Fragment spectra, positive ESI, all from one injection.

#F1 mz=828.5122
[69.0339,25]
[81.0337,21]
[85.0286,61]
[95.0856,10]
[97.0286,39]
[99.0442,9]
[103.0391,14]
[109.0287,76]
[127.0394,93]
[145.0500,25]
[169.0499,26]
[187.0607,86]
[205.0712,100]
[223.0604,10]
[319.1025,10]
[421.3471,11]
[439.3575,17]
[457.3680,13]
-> Ion C43H74NO14+, likely [M+NH4]+ of C43H70O14; structure open. Likely class: Prenol lipids. RT 4.4 min.
Annotated peaks: 69.0339: C4H5O+; 81.0337: C5H5O+; 85.0286: C4H5O2+; 95.0856: C7H11+; 97.0286: C5H5O2+; 99.0442: C5H7O2+; 103.0391: C4H7O3+; 109.0287: C6H5O2+; 127.0394: C6H7O3+; 145.0500: C6H9O4+; 169.0499: C8H9O4+; 187.0607: C8H11O5+; 205.0712: C8H13O6+; 223.0604: C11H11O5+; 319.1025: C13H19O9+; 421.3471: C30H45O+; 439.3575: C30H47O2+; 457.3680: C30H49O3+

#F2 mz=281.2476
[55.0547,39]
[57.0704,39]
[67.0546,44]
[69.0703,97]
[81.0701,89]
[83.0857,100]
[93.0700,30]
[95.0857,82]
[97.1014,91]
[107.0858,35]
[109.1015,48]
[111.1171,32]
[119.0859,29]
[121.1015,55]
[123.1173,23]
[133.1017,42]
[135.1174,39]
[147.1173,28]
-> Ion formula C18H33O2+; adduct and structure open. Likely class: Fatty Acyls. RT 4.5 min.
Annotated peaks: 55.0547: C4H7+; 57.0704: C4H9+; 67.0546: C5H7+; 69.0703: C5H9+; 81.0701: C6H9+; 83.0857: C6H11+; 93.0700: C7H9+; 95.0857: C7H11+; 97.1014: C7H13+; 107.0858: C8H11+; 109.1015: C8H13+; 111.1171: C8H15+; 119.0859: C9H11+; 123.1173: C9H15+; 133.1017: C10H13+; 135.1174: C10H15+; 147.1173: C11H15+

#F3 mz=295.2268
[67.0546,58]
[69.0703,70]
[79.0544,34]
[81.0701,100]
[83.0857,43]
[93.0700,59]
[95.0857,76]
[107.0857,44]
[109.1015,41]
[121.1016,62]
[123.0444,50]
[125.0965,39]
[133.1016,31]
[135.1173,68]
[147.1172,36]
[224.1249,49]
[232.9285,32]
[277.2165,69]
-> Ion formula C18H31O3+; adduct and structure open. RT 4.5 min.
Annotated peaks: 67.0546: C5H7+; 69.0703: C5H9+; 79.0544: C6H7+; 81.0701: C6H9+; 83.0857: C6H11+; 93.0700: C7H9+; 95.0857: C7H11+; 107.0857: C8H11+; 109.1015: C8H13+; 123.0444: C7H7O2+; 125.0965: C8H13O+; 133.1016: C10H13+; 135.1173: C10H15+; 147.1172: C11H15+; 277.2165: C18H29O2+ loss of H2O

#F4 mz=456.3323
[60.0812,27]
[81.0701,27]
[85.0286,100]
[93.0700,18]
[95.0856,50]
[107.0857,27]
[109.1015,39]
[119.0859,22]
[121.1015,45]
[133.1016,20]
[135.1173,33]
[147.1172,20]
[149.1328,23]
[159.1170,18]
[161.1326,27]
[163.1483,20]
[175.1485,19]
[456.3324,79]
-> [M+H]+ of CAR 18:2;O2, C25H45NO6 (rule-based lipid annotation). RT 4.5 min.
Annotated peaks: 60.0812: C3H10N+; 81.0701: C6H9+; 85.0286: C4H5O2+; 93.0700: C7H9+; 95.0856: C7H11+; 107.0857: C8H11+; 109.1015: C8H13+; 119.0859: C9H11+; 133.1016: C10H13+; 135.1173: C10H15+; 147.1172: C11H15+; 149.1328: C11H17+; 159.1170: C12H15+; 161.1326: C12H17+; 163.1483: C12H19+; 175.1485: C13H19+; 456.3324: C25H46NO6+ (precursor)

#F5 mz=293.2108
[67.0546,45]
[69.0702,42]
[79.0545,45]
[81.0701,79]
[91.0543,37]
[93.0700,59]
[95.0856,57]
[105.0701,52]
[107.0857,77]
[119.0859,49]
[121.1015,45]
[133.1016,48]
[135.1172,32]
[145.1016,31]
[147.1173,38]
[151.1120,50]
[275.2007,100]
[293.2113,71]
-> Ion formula C18H29O3+; adduct and structure open. Likely class: Fatty Acyls. RT 4.5 min.
Annotated peaks: 67.0546: C5H7+; 69.0702: C5H9+; 79.0545: C6H7+; 81.0701: C6H9+; 91.0543: C7H7+; 93.0700: C7H9+; 95.0856: C7H11+; 105.0701: C8H9+; 107.0857: C8H11+; 119.0859: C9H11+; 133.1016: C10H13+; 135.1172: C10H15+; 145.1016: C11H13+; 147.1173: C11H15+; 151.1120: C10H15O+; 275.2007: C18H27O2+ loss of H2O; 293.2113: C18H29O3+ (precursor)

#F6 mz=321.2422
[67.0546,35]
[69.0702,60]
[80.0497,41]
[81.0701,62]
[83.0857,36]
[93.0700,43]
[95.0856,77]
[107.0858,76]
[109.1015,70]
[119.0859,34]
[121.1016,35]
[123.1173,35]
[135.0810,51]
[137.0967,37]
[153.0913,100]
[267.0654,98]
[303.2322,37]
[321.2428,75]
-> Ion formula C20H33O3+; adduct and structure open. RT 4.5 min.
Annotated peaks: 67.0546: C5H7+; 69.0702: C5H9+; 81.0701: C6H9+; 83.0857: C6H11+; 93.0700: C7H9+; 95.0856: C7H11+; 107.0858: C8H11+; 109.1015: C8H13+; 119.0859: C9H11+; 123.1173: C9H15+; 135.0810: C9H11O+; 137.0967: C9H13O+; 153.0913: C9H13O2+; 303.2322: C20H31O2+ loss of H2O; 321.2428: C20H33O3+ (precursor)

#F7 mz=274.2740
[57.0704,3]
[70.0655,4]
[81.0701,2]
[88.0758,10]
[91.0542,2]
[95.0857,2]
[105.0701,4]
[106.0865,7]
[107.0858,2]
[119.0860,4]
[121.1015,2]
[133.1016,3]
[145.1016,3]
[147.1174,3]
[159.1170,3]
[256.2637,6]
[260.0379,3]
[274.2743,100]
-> Ion formula C16H36NO2+; adduct and structure open. RT 4.5 min.
Annotated peaks: 57.0704: C4H9+; 81.0701: C6H9+; 95.0857: C7H11+; 107.0858: C8H11+; 256.2637: C16H34NO+ loss of H2O; 274.2743: C16H36NO2+ (precursor)

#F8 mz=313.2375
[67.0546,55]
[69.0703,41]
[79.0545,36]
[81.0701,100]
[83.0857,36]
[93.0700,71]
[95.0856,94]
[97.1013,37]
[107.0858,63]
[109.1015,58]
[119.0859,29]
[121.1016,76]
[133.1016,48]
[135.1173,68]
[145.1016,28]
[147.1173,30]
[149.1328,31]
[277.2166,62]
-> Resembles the [M+H]+ spectrum of FA 18:2;O (m/z 297.2424); the precursor differs by +O. Likely C18H32O4, observed as [M+H]+. Suggests an extra oxygen (hydroxylated or oxidized form). The scaffold is a hypothesis. RT 4.5 min.
Annotated peaks: 67.0546: C5H7+; 69.0703: C5H9+; 79.0545: C6H7+; 81.0701: C6H9+; 83.0857: C6H11+; 93.0700: C7H9+; 95.0856: C7H11+; 97.1013: C7H13+; 107.0858: C8H11+; 109.1015: C8H13+; 119.0859: C9H11+; 133.1016: C10H13+; 135.1173: C10H15+; 145.1016: C11H13+; 147.1173: C11H15+; 149.1328: C11H17+; 277.2166: C18H29O2+ loss of 2 H2O

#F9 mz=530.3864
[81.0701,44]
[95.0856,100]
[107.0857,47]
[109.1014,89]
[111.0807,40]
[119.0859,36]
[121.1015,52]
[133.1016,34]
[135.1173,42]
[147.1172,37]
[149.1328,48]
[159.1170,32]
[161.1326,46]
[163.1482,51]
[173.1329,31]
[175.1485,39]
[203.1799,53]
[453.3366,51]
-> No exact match. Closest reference: 2a-Acetoxy-3,22-stictandione, CC(=O)OC1CC2(C)C(CCC3(C)C2CCC2C4(C)CCC(C)(C)C(=O)C4CCC23C)C(C)(C)C1=O ([M+NH4]+ 516.4047), shifted by +13.9793 (+O -H2). So [M+NH4]+ of C32H48O5. The link is tentative. RT 4.6 min.
Annotated peaks: 81.0701: C6H9+; 95.0856: C7H11+; 107.0857: C8H11+; 109.1014: C8H13+; 111.0807: C7H11O+; 119.0859: C9H11+; 133.1016: C10H13+; 135.1173: C10H15+; 147.1172: C11H15+; 149.1328: C11H17+; 159.1170: C12H15+; 161.1326: C12H17+; 163.1482: C12H19+; 173.1329: C13H17+; 175.1485: C13H19+; 203.1799: C15H23+; 453.3366: C30H45O3+ loss of C2H7NO2

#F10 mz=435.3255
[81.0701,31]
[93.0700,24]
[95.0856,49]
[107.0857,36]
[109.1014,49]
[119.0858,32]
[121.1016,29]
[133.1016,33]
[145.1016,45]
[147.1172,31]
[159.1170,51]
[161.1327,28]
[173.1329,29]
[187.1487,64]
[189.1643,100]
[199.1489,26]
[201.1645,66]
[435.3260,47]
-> Ion formula C30H43O2+; adduct and structure open. RT 4.6 min.
Annotated peaks: 81.0701: C6H9+; 93.0700: C7H9+; 95.0856: C7H11+; 107.0857: C8H11+; 109.1014: C8H13+; 119.0858: C9H11+; 133.1016: C10H13+; 145.1016: C11H13+; 147.1172: C11H15+; 159.1170: C12H15+; 161.1327: C12H17+; 173.1329: C13H17+; 187.1487: C14H19+; 189.1643: C14H21+; 199.1489: C15H19+; 201.1645: C15H21+; 435.3260: C30H43O2+ (precursor)

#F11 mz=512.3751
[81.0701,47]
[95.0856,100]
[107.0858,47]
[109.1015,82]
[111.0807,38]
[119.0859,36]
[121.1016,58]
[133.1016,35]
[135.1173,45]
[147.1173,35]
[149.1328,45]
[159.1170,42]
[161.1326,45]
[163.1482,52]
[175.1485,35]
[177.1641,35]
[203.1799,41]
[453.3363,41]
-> Ion formula C32H50NO4+; adduct and structure open. Likely class: Prenol lipids. RT 4.6 min.
Annotated peaks: 81.0701: C6H9+; 95.0856: C7H11+; 107.0858: C8H11+; 109.1015: C8H13+; 111.0807: C7H11O+; 119.0859: C9H11+; 133.1016: C10H13+; 135.1173: C10H15+; 147.1173: C11H15+; 149.1328: C11H17+; 159.1170: C12H15+; 161.1326: C12H17+; 163.1482: C12H19+; 175.1485: C13H19+; 177.1641: C13H21+; 203.1799: C15H23+; 453.3363: C30H45O3+ loss of C2H5NO

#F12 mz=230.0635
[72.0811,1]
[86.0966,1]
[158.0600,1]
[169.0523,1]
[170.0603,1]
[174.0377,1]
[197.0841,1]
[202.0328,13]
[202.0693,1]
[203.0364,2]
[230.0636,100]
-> Ion C13H12NOS+, likely [M+H]+ of C13H11NOS; structure open. RT 4.6 min.
Annotated peaks: 158.0600: C10H8NO+ loss of C3H4S; 169.0523: C11H7NO+•; 170.0603: C11H8NO+ loss of C2H4S; 174.0377: C10H8NS+ loss of C3H4O; 202.0328: C11H8NOS+ loss of C2H4; 202.0693: C12H12NS+ loss of CO; 230.0636: C13H12NOS+ (precursor)
Possible structures for C13H11NOS [M+H]+ (probability): CCN1C(=O)c2cccc3c(S)ccc1c23 (in silico) (0.20); something else (0.80)

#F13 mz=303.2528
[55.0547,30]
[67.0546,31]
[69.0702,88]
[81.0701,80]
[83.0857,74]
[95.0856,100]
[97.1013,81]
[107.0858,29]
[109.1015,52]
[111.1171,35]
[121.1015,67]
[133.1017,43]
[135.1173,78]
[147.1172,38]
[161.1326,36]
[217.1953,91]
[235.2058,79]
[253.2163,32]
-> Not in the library, but it fragments like Nephrosteranic acid (CCCCCCCCCCCC1OC(=O)C(C)C1C(=O)O) offset by +4.0313 = +H4. That gives C17H34O4 ([M+H]+). Treat the relationship as a lead only. RT 4.6 min.
Annotated peaks: 55.0547: C4H7+; 67.0546: C5H7+; 69.0702: C5H9+; 81.0701: C6H9+; 83.0857: C6H11+; 95.0856: C7H11+; 97.1013: C7H13+; 107.0858: C8H11+; 109.1015: C8H13+; 111.1171: C8H15+; 133.1017: C10H13+; 135.1173: C10H15+; 147.1172: C11H15+; 161.1326: C12H17+; 217.1953: C16H25+ loss of CH10O4; 235.2058: C16H27O+ loss of CH8O3

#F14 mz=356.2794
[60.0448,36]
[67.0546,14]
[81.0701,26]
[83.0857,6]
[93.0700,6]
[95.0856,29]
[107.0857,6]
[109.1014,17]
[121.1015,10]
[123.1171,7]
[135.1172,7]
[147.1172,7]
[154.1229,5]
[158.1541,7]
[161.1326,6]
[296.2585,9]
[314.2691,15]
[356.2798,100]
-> Ion formula C20H38NO4+; adduct and structure open. RT 4.6 min.
Annotated peaks: 60.0448: C2H6NO+; 67.0546: C5H7+; 81.0701: C6H9+; 83.0857: C6H11+; 93.0700: C7H9+; 95.0856: C7H11+; 107.0857: C8H11+; 109.1014: C8H13+; 123.1171: C9H15+; 135.1172: C10H15+; 147.1172: C11H15+; 154.1229: C9H16NO+; 158.1541: C9H20NO+; 161.1326: C12H17+; 296.2585: C18H34NO2+ loss of C2H4O2; 314.2691: C18H36NO3+ loss of C2H2O; 356.2798: C20H38NO4+ (precursor)

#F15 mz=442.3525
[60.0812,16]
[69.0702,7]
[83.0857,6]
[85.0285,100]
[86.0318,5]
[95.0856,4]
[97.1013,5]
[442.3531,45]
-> Fragments are those of a acylcarnitine. Mass fits CAR 18:1;O, C25H47NO5, as [M+H]+. RT 4.6 min.
Annotated peaks: 60.0812: C3H10N+; 69.0702: C5H9+; 83.0857: C6H11+; 85.0285: C4H5O2+; 95.0856: C7H11+; 97.1013: C7H13+; 442.3531: C25H48NO5+ (precursor)

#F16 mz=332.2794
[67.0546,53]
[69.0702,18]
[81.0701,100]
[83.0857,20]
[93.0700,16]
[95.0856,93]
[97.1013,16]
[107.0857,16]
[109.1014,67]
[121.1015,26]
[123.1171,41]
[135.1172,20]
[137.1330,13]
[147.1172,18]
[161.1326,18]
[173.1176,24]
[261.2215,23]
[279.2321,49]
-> Ion C18H38NO4+, likely [M+NH4]+ of C18H34O4; structure open. RT 4.6 min.
Annotated peaks: 67.0546: C5H7+; 69.0702: C5H9+; 81.0701: C6H9+; 83.0857: C6H11+; 93.0700: C7H9+; 95.0856: C7H11+; 97.1013: C7H13+; 107.0857: C8H11+; 109.1014: C8H13+; 123.1171: C9H15+; 135.1172: C10H15+; 137.1330: C10H17+; 147.1172: C11H15+; 161.1326: C12H17+; 173.1176: C9H17O3+; 261.2215: C18H29O+ loss of H9NO3; 279.2321: C18H31O2+ loss of 2 H2O + NH3

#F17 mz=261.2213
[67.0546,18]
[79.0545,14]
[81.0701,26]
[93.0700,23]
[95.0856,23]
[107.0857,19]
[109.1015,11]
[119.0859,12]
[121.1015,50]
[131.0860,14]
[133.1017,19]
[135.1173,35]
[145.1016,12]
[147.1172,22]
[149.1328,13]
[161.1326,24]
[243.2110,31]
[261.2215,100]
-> Ion formula C18H29O+; adduct and structure open. RT 4.6 min.
Annotated peaks: 67.0546: C5H7+; 79.0545: C6H7+; 81.0701: C6H9+; 93.0700: C7H9+; 95.0856: C7H11+; 107.0857: C8H11+; 109.1015: C8H13+; 119.0859: C9H11+; 131.0860: C10H11+; 133.1017: C10H13+; 135.1173: C10H15+; 145.1016: C11H13+; 147.1172: C11H15+; 149.1328: C11H17+; 161.1326: C12H17+; 243.2110: C18H27+ loss of H2O; 261.2215: C18H29O+ (precursor)

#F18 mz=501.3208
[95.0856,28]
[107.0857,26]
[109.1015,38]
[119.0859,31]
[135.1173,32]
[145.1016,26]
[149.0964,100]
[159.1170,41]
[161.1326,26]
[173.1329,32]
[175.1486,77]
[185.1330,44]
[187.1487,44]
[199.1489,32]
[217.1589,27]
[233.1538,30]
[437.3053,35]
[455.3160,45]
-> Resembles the [M+H]+ spectrum of ilexgeninA (CC1CCC2(C(=O)O)CCC3(C)C(=CCC4C5(C)CCC(O)C(C)(C(=O)O)C5CCC43C)C2C1(C)O, m/z 503.3367); the precursor differs by -H2. So [M+H]+ of C30H44O6. The formula is firmer than the structure. RT 4.6 min.
Annotated peaks: 95.0856: C7H11+; 107.0857: C8H11+; 109.1015: C8H13+; 119.0859: C9H11+; 135.1173: C10H15+; 145.1016: C11H13+; 159.1170: C12H15+; 161.1326: C12H17+; 173.1329: C13H17+; 175.1486: C13H19+; 185.1330: C14H17+; 187.1487: C14H19+; 199.1489: C15H19+; 217.1589: C15H21O+; 437.3053: C29H41O3+ loss of CH2O2 + H2O

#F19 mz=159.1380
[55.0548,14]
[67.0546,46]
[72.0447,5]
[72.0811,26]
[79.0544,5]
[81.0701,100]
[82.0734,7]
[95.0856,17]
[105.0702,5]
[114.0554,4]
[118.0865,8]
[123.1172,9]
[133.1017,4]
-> Ion C9H19O2+, likely [M+H]+ of C9H18O2; structure open. RT 4.6 min.
Annotated peaks: 55.0548: C4H7+; 67.0546: C5H7+ loss of C4H12O2; 79.0544: C6H7+ loss of C3H12O2; 81.0701: C6H9+ loss of C3H10O2; 95.0856: C7H11+ loss of C2H8O2; 123.1172: C9H15+ loss of 2 H2O

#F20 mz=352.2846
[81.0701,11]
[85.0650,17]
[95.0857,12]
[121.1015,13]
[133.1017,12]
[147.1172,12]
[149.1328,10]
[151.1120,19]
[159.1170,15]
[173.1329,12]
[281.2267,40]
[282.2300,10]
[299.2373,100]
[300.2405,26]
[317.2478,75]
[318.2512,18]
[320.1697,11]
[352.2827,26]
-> Ion C21H38NO3+, likely [M+NH4]+ of C21H34O3; structure open. Likely class: Steroids and steroid derivatives. RT 4.6 min.
Annotated peaks: 81.0701: C6H9+; 85.0650: C5H9O+; 95.0857: C7H11+; 133.1017: C10H13+; 147.1172: C11H15+; 149.1328: C11H17+; 151.1120: C10H15O+; 159.1170: C12H15+; 173.1329: C13H17+; 281.2267: C21H29+ loss of H9NO3; 299.2373: C21H31O+ loss of 2 H2O + NH3; 317.2478: C21H33O2+ loss of H2O + NH3; 352.2827: C21H38NO3+ (precursor)
Possible structures for C21H34O3 [M+NH4]+ (probability): 5alpha-pregnan-3alpha,11beta-diol-20-one, CC(=O)C1CCC2C3CCC4CC(O)CCC4(C)C3C(O)CC12C (0.14); CC(=O)C1CCC2C3CC(O)C4CC(O)CCC4(C)C3CCC12C (0.10); 3alpha,12alpha-Dihydroxy-5beta-pregnan-20-one, CC(=O)C1CCC2C3CCC4CC(O)CCC4(C)C3CC(O)C12C (0.04); CC(=O)C1(O)CCC2C3CCC4CC(O)CCC4(C)C3CCC21C (0.04); something else (0.68)

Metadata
Sample origin: Mus musculus
MS platform: Q-Exactive
Run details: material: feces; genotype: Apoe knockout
Study: ApoEKO IHC mousegut
